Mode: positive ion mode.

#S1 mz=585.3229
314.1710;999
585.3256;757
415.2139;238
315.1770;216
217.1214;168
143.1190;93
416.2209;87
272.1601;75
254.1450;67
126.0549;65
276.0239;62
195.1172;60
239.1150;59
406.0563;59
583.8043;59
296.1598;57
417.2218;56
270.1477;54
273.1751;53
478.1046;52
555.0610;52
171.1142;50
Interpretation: Likely formula C26H44N6O9 ([M+H]+, ion C26H45N6O9+). Class: Polypeptides. Observed at 1.9 min.
Annotated peaks: 585.3256 = precursor; 417.2218 = C19H33N2O8+; 314.1710 = C14H24N3O5+; 296.1598 = C14H22N3O4+; 272.1601 = C12H22N3O4+; 254.1450 = C7H20N5O5+; 239.1150 = C10H15N4O3+; 195.1172 = C15H15+; 171.1142 = C8H15N2O2+; 143.1190 = C7H15N2O+; 126.0549 = C6H8NO2+
Chance of each structure for C26H44N6O9 [M+H]+: CC(N)C(=O)NC(C(=O)NC(C(=O)N1CCCC1C(=O)N1CCCC1C(=O)NC(C(=O)O)C(C)O)C(C)O)C(C)C (in silico) (0.15); none of these (0.85)

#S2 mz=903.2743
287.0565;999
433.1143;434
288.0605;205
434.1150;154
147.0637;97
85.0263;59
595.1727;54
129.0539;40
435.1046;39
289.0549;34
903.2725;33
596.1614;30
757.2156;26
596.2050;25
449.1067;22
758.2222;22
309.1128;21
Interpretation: Likely formula C39H50O24 ([M+H]+, ion C39H51O24+). Class: Flavonoids. Observed at 2.4 min.
Annotated peaks: 903.2725 = precursor; 595.1727 = C20H35O20+; 433.1143 = C21H21O10+; 287.0565 = C15H11O6+; 129.0539 = C6H9O3+
Chance of each structure for C39H50O24 [M+H]+: CC1OC(Oc2c(-c3ccc(O)cc3)oc3cc(OC4OC(C)C(O)C(O)C4OC4OC(CO)C(O)C(O)C4OC4OC(CO)C(O)C(O)C4O)cc(O)c3c2=O)C(O)C(O)C1O (0.14); CC1OC(OCC2OC(Oc3c(-c4ccc(O)cc4)oc4cc(OC5OC(C)C(O)C(O)C5O)cc(O)c4c3=O)C(OC3OC(CO)C(O)C(O)C3O)C(O)C2O)C(O)C(O)C1O (0.08); CC1OC(Oc2cc(O)c3c(=O)c(OC4OC(CO)C(O)C(O)C4OC4OC(C)C(O)C(OC5OC(CO)C(O)C(O)C5O)C4O)c(-c4ccc(O)cc4)oc3c2)C(O)C(O)C1O (in silico) (0.07); none of these (0.71)

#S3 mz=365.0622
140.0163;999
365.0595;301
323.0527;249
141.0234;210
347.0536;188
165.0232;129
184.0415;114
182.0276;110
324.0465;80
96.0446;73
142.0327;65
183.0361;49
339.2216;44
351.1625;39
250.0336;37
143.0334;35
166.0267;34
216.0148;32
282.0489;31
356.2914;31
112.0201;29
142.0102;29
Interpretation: Likely formula C16H16N2O4S2 ([M+H]+, ion C16H17N2O4S2+). Class: Benzene and substituted derivatives. Observed at 3.0 min.
Annotated peaks: 365.0595 = precursor; 347.0536 = C16H15N2O3S2+ loss of H2O; 323.0527 = C14H15N2O3S2+ loss of C2H2O; 184.0415 = C8H10NO2S+; 182.0276 = C8H8NO2S+; 142.0327 = C6H8NOS+; 140.0163 = C6H6NOS+; 96.0446 = C5H6NO+
Chance of each structure for C16H16N2O4S2 [M+H]+: CC(=O)Nc1ccc(O)c(SSc2cc(NC(C)=O)ccc2O)c1 (0.30); CC(=O)Nc1ccc(SSc2ccc(NC(C)=O)c(O)c2)cc1O (in silico) (0.07); none of these (0.63)

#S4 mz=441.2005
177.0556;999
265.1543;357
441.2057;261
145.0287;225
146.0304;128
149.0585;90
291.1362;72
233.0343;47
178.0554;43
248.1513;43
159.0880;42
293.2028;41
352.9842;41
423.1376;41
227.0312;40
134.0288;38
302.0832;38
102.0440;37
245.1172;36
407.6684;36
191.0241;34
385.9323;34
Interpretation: Likely formula C24H28N2O6 ([M+H]+, ion C24H29N2O6+). Class: Cinnamic acids and derivatives. Observed at 3.4 min.
Annotated peaks: 441.2057 = precursor; 293.2028 = C20H25N2+; 265.1543 = C14H21N2O3+; 177.0556 = C10H9O3+; 149.0585 = C9H9O2+; 145.0287 = C9H5O2+
Chance of each structure for C24H28N2O6 [M+H]+: Diferuloyl putrescine, COc1cc(C=CC(=O)NCCCCNC(=O)C=Cc2ccc(O)c(OC)c2)ccc1O (0.30); COc1cc(C=CC(=O)N(CCCCN)C(=O)C=Cc2ccc(O)c(OC)c2)ccc1O (0.08); COc1cc(C=CC(=O)NCCCN(C)C(=O)C=Cc2ccc(O)c(OC)c2)ccc1O (in silico) (0.03); none of these (0.59)

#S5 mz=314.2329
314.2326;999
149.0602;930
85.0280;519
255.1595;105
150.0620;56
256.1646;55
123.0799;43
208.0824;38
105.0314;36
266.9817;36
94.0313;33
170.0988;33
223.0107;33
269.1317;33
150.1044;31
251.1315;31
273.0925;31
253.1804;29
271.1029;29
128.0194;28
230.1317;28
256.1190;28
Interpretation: Composition C17H32NO4+; not identified further. Class: Fatty Acyls. Observed at 4.1 min.
Annotated peaks: 314.2326 = precursor; 255.1595 = C14H23O4+ loss of C3H9N; 149.0602 = C9H9O2+; 123.0799 = C8H11O+; 85.0280 = C4H5O2+

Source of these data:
Source: Homo sapiens
Instrument: impact
Study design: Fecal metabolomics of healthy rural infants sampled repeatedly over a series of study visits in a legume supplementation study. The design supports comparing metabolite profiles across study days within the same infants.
Time: day 0
Clinical group: healthy
Extract: ethanol-water (9:1)
Method: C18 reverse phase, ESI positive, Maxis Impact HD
Material: feces
Study: Malawi Legume Study
